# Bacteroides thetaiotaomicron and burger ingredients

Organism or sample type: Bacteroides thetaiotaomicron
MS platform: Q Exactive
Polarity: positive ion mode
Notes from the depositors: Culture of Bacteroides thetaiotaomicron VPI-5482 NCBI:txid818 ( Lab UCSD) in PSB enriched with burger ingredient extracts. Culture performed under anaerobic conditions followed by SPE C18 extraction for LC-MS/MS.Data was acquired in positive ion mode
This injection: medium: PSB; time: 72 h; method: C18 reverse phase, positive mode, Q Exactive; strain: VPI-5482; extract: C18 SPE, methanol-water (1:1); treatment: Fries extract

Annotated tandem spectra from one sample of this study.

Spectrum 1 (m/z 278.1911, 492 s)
m/z 278.191 (100) "C20H24N+ (precursor)"
m/z 233.133 (27) "C18H17+"
m/z 232.125 (3) "C18H16+•"
m/z 218.110 (4) "C17H14+•"
m/z 218.082 (4)
m/z 205.101 (3) "C16H13+"
m/z 193.101 (2) "C15H13+"
m/z 191.086 (9) "C15H11+"
m/z 172.076 (3)
m/z 155.086 (5) "C12H11+"
m/z 129.070 (2) "C10H9+"
m/z 117.070 (21) "C9H9+"
m/z 115.076 (2)
m/z 115.055 (2) "C9H7+"
m/z 105.070 (21) "C8H9+"
m/z 91.054 (27) "C7H7+"
m/z 84.081 (7) "C5H10N+"
m/z 58.066 (2) "C3H8N+"
ID: Ion formula C20H24N+; adduct and structure open. Class: Dibenzocycloheptenes.

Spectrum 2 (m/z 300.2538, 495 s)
m/z 282.243 (100) "C17H32NO2+"
m/z 264.233 (12) "C17H30NO+"
m/z 240.232 (18) "C15H30NO+"
m/z 237.113 (8)
m/z 222.222 (24) "C15H28N+"
m/z 135.117 (6) "C10H15+"
m/z 121.101 (6) "C9H13+"
m/z 109.101 (9) "C8H13+"
m/z 107.086 (6) "C8H11+"
m/z 102.055 (5) "C4H8NO2+"
m/z 95.086 (13) "C7H11+"
m/z 93.070 (6) "C7H9+"
m/z 83.086 (6) "C6H11+"
m/z 81.070 (11) "C6H9+"
m/z 70.066 (6) "C4H8N+"
m/z 69.070 (10) "C5H9+"
m/z 67.055 (9) "C5H7+"
m/z 60.045 (52) "C2H6NO+"
ID: Ion formula C17H34NO3+; adduct and structure open.

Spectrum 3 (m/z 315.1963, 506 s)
m/z 315.197 (25) "C20H27O3+ (precursor)"
m/z 297.185 (44) "C20H25O2+"
m/z 279.175 (29) "C20H23O+"
m/z 215.144 (19) "C15H19O+"
m/z 205.123 (22)
m/z 187.112 (71) "C13H15O+"
m/z 161.096 (56)
m/z 159.117 (100) "C12H15+"
m/z 145.101 (25) "C11H13+"
m/z 133.101 (31) "C10H13+"
m/z 131.086 (36) "C10H11+"
m/z 121.102 (25) "C9H13+"
m/z 119.086 (30) "C9H11+"
m/z 107.086 (23) "C8H11+"
m/z 105.070 (32) "C8H9+"
m/z 95.086 (26) "C7H11+"
m/z 93.070 (37) "C7H9+"
m/z 81.070 (32) "C6H9+"
ID: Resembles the [M+H]+ spectrum of 7alpha-Hydroxydehydrocostus lactone (C=C1CCC2(O)C(=C)C(=O)OC2C2C(=C)CCC12, m/z 247.1329); the precursor differs by +C5H8. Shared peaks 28, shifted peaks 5. Formula C20H26O3, [M+H]+. The scaffold is a hypothesis.

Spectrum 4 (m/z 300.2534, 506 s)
m/z 300.256 (16) "C17H34NO3+ (precursor)"
m/z 282.243 (100) "C17H32NO2+"
m/z 264.232 (14) "C17H30NO+"
m/z 240.233 (22) "C15H30NO+"
m/z 222.222 (30) "C15H28N+"
m/z 135.117 (7) "C10H15+"
m/z 121.101 (8) "C9H13+"
m/z 109.101 (12) "C8H13+"
m/z 102.055 (6) "C4H8NO2+"
m/z 97.101 (6) "C7H13+"
m/z 95.086 (13) "C7H11+"
m/z 93.070 (6) "C7H9+"
m/z 81.070 (15) "C6H9+"
m/z 70.066 (6) "C4H8N+"
m/z 69.070 (9) "C5H9+"
m/z 67.055 (11) "C5H7+"
m/z 60.045 (51) "C2H6NO+"
m/z 55.055 (7) "C4H7+"
ID: Ion formula C17H34NO3+; adduct and structure open.

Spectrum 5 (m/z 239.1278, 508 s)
m/z 239.128 (100) "C13H19O4+ (precursor)"
m/z 221.118 (9) "C13H17O3+"
m/z 207.065 (35)
m/z 193.098 (4)
m/z 179.106 (2) "C11H15O2+"
m/z 179.070 (9) "C10H11O3+"
m/z 175.039 (26)
m/z 165.055 (2)
m/z 153.055 (10) "C8H9O3+"
m/z 151.112 (2)
m/z 147.044 (10)
m/z 125.023 (3) "C6H5O3+"
m/z 123.081 (13) "C8H11O+"
m/z 119.049 (8) "C8H7O+"
m/z 99.081 (34) "C6H11O+"
m/z 95.086 (49) "C7H11+"
m/z 91.055 (3) "C7H7+"
m/z 81.070 (5) "C6H9+"
ID: Ion formula C13H19O4+; adduct and structure open.

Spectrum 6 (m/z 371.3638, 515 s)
m/z 371.364 (100) "C22H47N2O2+ (precursor)"
m/z 353.353 (21) "C22H45N2O+"
m/z 294.316 (5) "C20H40N+"
m/z 203.166 (2)
m/z 196.966 (2)
m/z 180.908 (2)
m/z 114.092 (29) "C6H12NO+"
m/z 72.081 (6) "C4H10N+"
m/z 72.045 (3) "C3H6NO+"
m/z 70.066 (2) "C4H8N+"
m/z 55.035 (1)
ID: Ion C22H47N2O2+, likely [M+H]+ of C22H46N2O2; structure open. Class: Carboxylic acids and derivatives.

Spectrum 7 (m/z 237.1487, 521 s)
m/z 237.149 (100) "C14H21O3+ (precursor)"
m/z 191.143 (8) "C13H19O+"
m/z 181.086 (9) "C10H13O3+"
m/z 179.107 (9) "C11H15O2+"
m/z 159.117 (19) "C12H15+"
m/z 153.055 (52) "C8H9O3+"
m/z 145.101 (12) "C11H13+"
m/z 141.055 (23) "C7H9O3+"
m/z 137.096 (7) "C9H13O+"
m/z 125.060 (12) "C7H9O2+"
m/z 125.023 (19) "C6H5O3+"
m/z 121.101 (12) "C9H13+"
m/z 105.070 (8) "C8H9+"
m/z 97.101 (23) "C7H13+"
m/z 95.086 (16) "C7H11+"
m/z 93.070 (10) "C7H9+"
m/z 69.070 (17) "C5H9+"
m/z 55.055 (26) "C4H7+"
ID: Ion formula C14H21O3+; adduct and structure open.

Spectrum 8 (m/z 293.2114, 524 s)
m/z 293.212 (28) "C18H29O3+ (precursor)"
m/z 275.201 (100) "C18H27O2+"
m/z 257.190 (17) "C18H25O+"
m/z 149.096 (18) "C10H13O+"
m/z 147.117 (20) "C11H15+"
m/z 145.102 (15) "C11H13+"
m/z 133.101 (25) "C10H13+"
m/z 125.096 (20) "C8H13O+"
m/z 119.085 (18) "C9H11+"
m/z 109.101 (20) "C8H13+"
m/z 107.086 (52) "C8H11+"
m/z 105.070 (23) "C8H9+"
m/z 97.101 (18) "C7H13+"
m/z 95.086 (29) "C7H11+"
m/z 93.070 (18) "C7H9+"
m/z 81.070 (28) "C6H9+"
m/z 79.055 (19) "C6H7+"
m/z 67.055 (20) "C5H7+"
ID: Ion formula C18H29O3+; adduct and structure open. Class: Fatty Acyls.

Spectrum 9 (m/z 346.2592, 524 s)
m/z 293.212 (15) "C18H29O3+"
m/z 275.201 (50) "C18H27O2+"
m/z 256.134 (17)
m/z 195.139 (27)
m/z 189.112 (20) "C9H17O4+"
m/z 173.118 (100) "C9H17O3+"
m/z 159.117 (15) "C12H15+"
m/z 155.107 (83) "C9H15O2+"
m/z 133.101 (17) "C10H13+"
m/z 125.096 (20) "C8H13O+"
m/z 119.086 (16) "C9H11+"
m/z 109.101 (46) "C8H13+"
m/z 107.086 (32) "C8H11+"
m/z 97.101 (15) "C7H13+"
m/z 95.086 (20) "C7H11+"
m/z 81.070 (25) "C6H9+"
m/z 69.070 (16) "C5H9+"
m/z 67.055 (26) "C5H7+"
ID: Ion C18H36NO5+, likely [M+NH4]+ of C18H32O5; structure open. Class: Fatty Acyls.

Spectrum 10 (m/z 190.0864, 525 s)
m/z 190.086 (11) "C11H12NO2+ (precursor)"
m/z 172.076 (34) "C11H10NO+"
m/z 160.076 (4) "C10H10NO+"
m/z 144.081 (68) "C10H10N+"
m/z 130.065 (100) "C9H8N+"
m/z 118.065 (23) "C8H8N+"
m/z 73.029 (4)
ID: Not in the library, but it fragments like Indolelactic acid (O=C(O)C(O)Cc1c[nH]c2ccccc12) offset by -15.9949 = -O. (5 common, 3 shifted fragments) That gives C11H11NO2 ([M+H]+). Treat the relationship as a lead only.

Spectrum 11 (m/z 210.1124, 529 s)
m/z 210.113 (42) "C11H16NO3+ (precursor)"
m/z 196.097 (100) "C10H14NO3+"
m/z 168.102 (71) "C9H14NO2+"
ID: Ion formula probably C11H16NO3+.

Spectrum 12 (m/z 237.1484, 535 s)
m/z 237.148 (100) "C14H21O3+ (precursor)"
m/z 219.150 (33)
m/z 181.087 (11) "C10H13O3+"
m/z 179.108 (16) "C11H15O2+"
m/z 161.133 (13) "C12H17+"
m/z 159.118 (19) "C12H15+"
m/z 153.055 (72) "C8H9O3+"
m/z 145.102 (20) "C11H13+"
m/z 141.055 (30) "C7H9O3+"
m/z 125.060 (14) "C7H9O2+"
m/z 125.023 (25) "C6H5O3+"
m/z 121.102 (16) "C9H13+"
m/z 97.101 (30) "C7H13+"
m/z 95.086 (24) "C7H11+"
m/z 93.070 (11) "C7H9+"
m/z 81.070 (11) "C6H9+"
m/z 69.071 (17) "C5H9+"
m/z 55.055 (36) "C4H7+"
ID: Ion formula C14H21O3+; adduct and structure open. Possibly formed in the source.

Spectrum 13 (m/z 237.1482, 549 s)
m/z 237.148 (100) "C14H21O3+ (precursor)"
m/z 179.107 (10) "C11H15O2+"
m/z 172.978 (12)
m/z 159.117 (28) "C12H15+"
m/z 153.055 (20) "C8H9O3+"
m/z 141.055 (16) "C7H9O3+"
m/z 137.097 (13) "C9H13O+"
m/z 135.117 (14) "C10H15+"
m/z 125.060 (14) "C7H9O2+"
m/z 125.024 (25) "C6H5O3+"
m/z 123.081 (13) "C8H11O+"
m/z 121.102 (15) "C9H13+"
m/z 109.102 (21) "C8H13+"
m/z 95.086 (22) "C7H11+"
m/z 93.070 (19) "C7H9+"
m/z 81.070 (14) "C6H9+"
m/z 67.055 (17) "C5H7+"
m/z 55.055 (25) "C4H7+"
ID: Ion formula C14H21O3+; adduct and structure open.

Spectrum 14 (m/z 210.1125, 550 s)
m/z 210.112 (2) "C11H16NO3+ (precursor)"
m/z 182.118 (75) "C10H16NO2+"
m/z 164.107 (88) "C10H14NO+"
m/z 146.097 (28) "C10H12N+"
m/z 136.112 (100) "C9H14N+"
m/z 126.055 (9) "C6H8NO2+"
m/z 108.045 (22) "C6H6NO+"
m/z 96.044 (7) "C5H6NO+"
m/z 94.065 (5) "C6H8N+"
m/z 80.050 (40) "C5H6N+"
m/z 69.070 (9) "C5H9+"
m/z 68.050 (10) "C4H6N+"
ID: Ion formula C11H16NO3+; adduct and structure open. Class: Carboxylic acids and derivatives.

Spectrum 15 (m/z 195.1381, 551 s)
m/z 195.138 (46) "C12H19O2+ (precursor)"
m/z 177.128 (24) "C12H17O+"
m/z 159.117 (36) "C12H15+"
m/z 149.133 (43) "C11H17+"
m/z 135.117 (57) "C10H15+"
m/z 133.101 (46) "C10H13+"
m/z 131.086 (17) "C10H11+"
m/z 121.101 (15) "C9H13+"
m/z 117.070 (20) "C9H9+"
m/z 107.086 (31) "C8H11+"
m/z 95.086 (36) "C7H11+"
m/z 93.070 (60) "C7H9+"
m/z 91.054 (30) "C7H7+"
m/z 83.086 (16) "C6H11+"
m/z 81.070 (100) "C6H9+"
m/z 79.055 (28) "C6H7+"
m/z 69.070 (17) "C5H9+"
m/z 67.055 (58) "C5H7+"
ID: Ion formula C12H19O2+; adduct and structure open.

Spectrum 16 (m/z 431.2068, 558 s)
m/z 151.076 (6) "C9H11O2+"
m/z 135.081 (36) "C9H11O+"
m/z 133.065 (4) "C9H9O+"
m/z 119.086 (100) "C9H11+"
m/z 107.086 (22) "C8H11+"
m/z 91.054 (2)
m/z 79.055 (2)
m/z 69.034 (4) "C4H5O+"
ID: Ion formula probably C24H31O7+.

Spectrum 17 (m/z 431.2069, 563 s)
m/z 151.076 (5) "C9H11O2+"
m/z 135.081 (36) "C9H11O+"
m/z 133.065 (4) "C9H9O+"
m/z 119.086 (100) "C9H11+"
m/z 117.070 (4)
m/z 111.045 (3)
m/z 107.086 (19) "C8H11+"
m/z 105.070 (2)
m/z 69.034 (4)
ID: Ion formula probably C24H31O7+.

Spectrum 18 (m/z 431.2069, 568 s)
m/z 151.076 (3)
m/z 135.081 (27) "C9H11O+"
m/z 133.065 (10) "C9H9O+"
m/z 119.086 (100) "C9H11+"
m/z 117.070 (39) "C9H9+"
m/z 115.054 (2)
m/z 107.086 (3)
m/z 91.054 (2)
m/z 69.034 (3)
ID: Ion formula probably C24H31O7+.

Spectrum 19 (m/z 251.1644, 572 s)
m/z 251.164 (100) "C15H23O3+ (precursor)"
m/z 233.165 (5)
m/z 209.117 (6) "C12H17O3+"
m/z 195.101 (8) "C11H15O3+"
m/z 181.086 (4) "C10H13O3+"
m/z 173.132 (7) "C13H17+"
m/z 159.117 (7) "C12H15+"
m/z 153.055 (43) "C8H9O3+"
m/z 141.055 (18) "C7H9O3+"
m/z 135.117 (9) "C10H15+"
m/z 133.101 (4) "C10H13+"
m/z 125.060 (8) "C7H9O2+"
m/z 125.023 (15) "C6H5O3+"
m/z 107.085 (7) "C8H11+"
m/z 93.070 (4) "C7H9+"
m/z 81.070 (6) "C6H9+"
m/z 69.070 (34) "C5H9+"
m/z 55.055 (4) "C4H7+"
ID: Ion formula C15H23O3+; adduct and structure open.

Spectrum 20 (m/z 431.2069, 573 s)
m/z 151.076 (4)
m/z 135.080 (30) "C9H11O+"
m/z 133.065 (10) "C9H9O+"
m/z 119.086 (100) "C9H11+"
m/z 117.070 (44) "C9H9+"
m/z 115.054 (2)
m/z 107.086 (4)
m/z 69.034 (3)
ID: Ion formula probably C24H31O7+.

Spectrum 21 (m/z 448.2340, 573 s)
m/z 431.205 (4)
m/z 297.133 (4)
m/z 267.138 (6) "C18H19O2+"
m/z 251.144 (4)
m/z 223.148 (3)
m/z 151.076 (23) "C9H11O2+"
m/z 147.065 (4) "C6H11O4+"
m/z 135.081 (66) "C9H11O+"
m/z 133.065 (18) "C9H9O+"
m/z 129.055 (9) "C6H9O3+"
m/z 119.086 (100) "C9H11+"
m/z 117.070 (42) "C9H9+"
m/z 116.071 (5)
m/z 111.044 (8) "C6H7O2+"
m/z 107.086 (9) "C8H11+"
m/z 97.065 (2)
m/z 83.049 (4) "C5H7O+"
m/z 69.034 (10) "C4H5O+"
ID: Ion formula probably C24H34NO7+.

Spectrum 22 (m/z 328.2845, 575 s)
m/z 328.286 (5) "C19H38NO3+ (precursor)"
m/z 310.274 (100) "C19H36NO2+"
m/z 292.263 (14) "C19H34NO+"
m/z 268.263 (18) "C17H34NO+"
m/z 250.253 (27) "C17H32N+"
m/z 121.101 (6) "C9H13+"
m/z 109.101 (6) "C8H13+"
m/z 107.086 (4) "C8H11+"
m/z 102.055 (3)
m/z 95.086 (13) "C7H11+"
m/z 93.070 (3)
m/z 83.086 (5) "C6H11+"
m/z 81.070 (13) "C6H9+"
m/z 70.065 (6) "C4H8N+"
m/z 69.070 (9) "C5H9+"
m/z 67.055 (11) "C5H7+"
m/z 60.045 (45) "C2H6NO+"
m/z 55.055 (4) "C4H7+"
ID: Ion formula C19H38NO3+; adduct and structure open.

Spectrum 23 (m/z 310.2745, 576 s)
m/z 310.274 (100) "C19H36NO2+ (precursor)"
m/z 292.264 (13) "C19H34NO+"
m/z 292.198 (4)
m/z 268.263 (13) "C17H34NO+"
m/z 250.253 (27) "C17H32N+"
m/z 123.117 (4) "C9H15+"
m/z 121.101 (7) "C9H13+"
m/z 109.101 (5) "C8H13+"
m/z 107.086 (4) "C8H11+"
m/z 97.101 (5) "C7H13+"
m/z 95.086 (18) "C7H11+"
m/z 93.070 (6) "C7H9+"
m/z 83.086 (8) "C6H11+"
m/z 81.070 (17) "C6H9+"
m/z 69.070 (12) "C5H9+"
m/z 67.055 (10) "C5H7+"
m/z 60.045 (52) "C2H6NO+"
m/z 55.055 (4) "C4H7+"
ID: Ion formula C19H36NO2+; adduct and structure open.

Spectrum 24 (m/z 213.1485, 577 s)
m/z 195.138 (32) "C12H19O2+"
m/z 171.138 (57) "C10H19O2+"
m/z 167.143 (40) "C11H19O+"
m/z 139.018 (31)
m/z 127.112 (48) "C8H15O+"
m/z 125.096 (28) "C8H13O+"
m/z 121.008 (43)
m/z 109.101 (30) "C8H13+"
m/z 107.086 (42) "C8H11+"
m/z 97.101 (55) "C7H13+"
m/z 93.070 (44) "C7H9+"
m/z 83.086 (27) "C6H11+"
m/z 83.049 (30) "C5H7O+"
m/z 81.070 (39) "C6H9+"
m/z 79.055 (27) "C6H7+"
m/z 67.055 (40) "C5H7+"
m/z 57.070 (100) "C4H9+"
m/z 55.055 (29) "C4H7+"
ID: Ion formula C12H21O3+; adduct and structure open.

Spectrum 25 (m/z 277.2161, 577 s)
m/z 277.216 (100) "C18H29O2+ (precursor)"
m/z 259.206 (8) "C18H27O+"
m/z 241.193 (8)
m/z 207.139 (8) "C13H19O2+"
m/z 149.133 (20) "C11H17+"
m/z 147.117 (11) "C11H15+"
m/z 135.117 (29) "C10H15+"
m/z 133.102 (10) "C10H13+"
m/z 121.101 (24) "C9H13+"
m/z 119.086 (12) "C9H11+"
m/z 109.101 (16) "C8H13+"
m/z 107.086 (26) "C8H11+"
m/z 95.086 (25) "C7H11+"
m/z 93.070 (31) "C7H9+"
m/z 83.086 (7) "C6H11+"
m/z 81.070 (24) "C6H9+"
m/z 79.055 (14) "C6H7+"
m/z 67.055 (22) "C5H7+"
ID: Ion formula C18H29O2+; adduct and structure open.

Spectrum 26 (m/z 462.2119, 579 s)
m/z 311.113 (6) "C15H19O7+"
m/z 165.055 (8) "C9H9O3+"
m/z 149.060 (15) "C9H9O2+"
m/z 147.065 (18) "C6H11O4+"
m/z 147.044 (4)
m/z 135.080 (19) "C9H11O+"
m/z 133.065 (9) "C9H9O+"
m/z 131.049 (2)
m/z 129.055 (13) "C6H9O3+"
m/z 121.065 (3)
m/z 119.086 (100) "C9H11+"
m/z 111.044 (7) "C6H7O2+"
m/z 107.086 (4) "C8H11+"
m/z 85.029 (4) "C4H5O2+"
m/z 83.049 (5) "C5H7O+"
m/z 81.034 (3)
m/z 69.034 (20) "C4H5O+"
m/z 57.034 (3)
ID: Ion C24H32NO8+, likely [M+NH4]+ of C24H28O8; structure open.

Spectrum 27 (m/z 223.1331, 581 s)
m/z 187.112 (22) "C13H15O+"
m/z 177.128 (17) "C12H17O+"
m/z 159.117 (29) "C12H15+"
m/z 149.023 (29)
m/z 145.065 (31) "C10H9O+"
m/z 135.117 (43) "C10H15+"
m/z 123.081 (57) "C8H11O+"
m/z 107.049 (38) "C7H7O+"
m/z 105.070 (22) "C8H9+"
m/z 95.086 (48) "C7H11+"
m/z 95.049 (27) "C6H7O+"
m/z 93.070 (40) "C7H9+"
m/z 91.054 (17) "C7H7+"
m/z 81.070 (94) "C6H9+"
m/z 81.034 (100) "C5H5O+"
m/z 79.054 (28) "C6H7+"
m/z 67.055 (52) "C5H7+"
m/z 53.039 (27) "C4H5+"
ID: Ion formula C13H19O3+; adduct and structure open.

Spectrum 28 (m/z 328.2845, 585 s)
m/z 328.284 (19) "C19H38NO3+ (precursor)"
m/z 310.274 (100) "C19H36NO2+"
m/z 292.264 (12) "C19H34NO+"
m/z 268.263 (19) "C17H34NO+"
m/z 250.253 (36) "C17H32N+"
m/z 135.117 (5) "C10H15+"
m/z 121.101 (9) "C9H13+"
m/z 109.101 (6) "C8H13+"
m/z 97.101 (5) "C7H13+"
m/z 95.086 (16) "C7H11+"
m/z 93.070 (5) "C7H9+"
m/z 83.086 (6) "C6H11+"
m/z 81.070 (18) "C6H9+"
m/z 70.066 (5) "C4H8N+"
m/z 69.070 (11) "C5H9+"
m/z 67.055 (12) "C5H7+"
m/z 60.045 (51) "C2H6NO+"
m/z 55.055 (8) "C4H7+"
ID: Ion formula C19H38NO3+; adduct and structure open.

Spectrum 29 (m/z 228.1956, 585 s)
m/z 228.196 (18) "C13H26NO2+ (precursor)"
m/z 211.169 (11) "C13H23O2+"
m/z 193.159 (28) "C13H21O+"
m/z 175.148 (75) "C13H19+"
m/z 151.149 (13) "C11H19+"
m/z 147.117 (10) "C11H15+"
m/z 133.101 (21) "C10H13+"
m/z 119.086 (15) "C9H11+"
m/z 111.081 (9) "C7H11O+"
m/z 109.101 (54) "C8H13+"
m/z 97.101 (27) "C7H13+"
m/z 95.086 (100) "C7H11+"
m/z 93.070 (11) "C7H9+"
m/z 83.086 (35) "C6H11+"
m/z 81.070 (38) "C6H9+"
m/z 69.070 (20) "C5H9+"
m/z 67.055 (24) "C5H7+"
m/z 55.055 (16) "C4H7+"
ID: Ion formula C13H26NO2+; adduct and structure open. Class: Fatty Acyls.
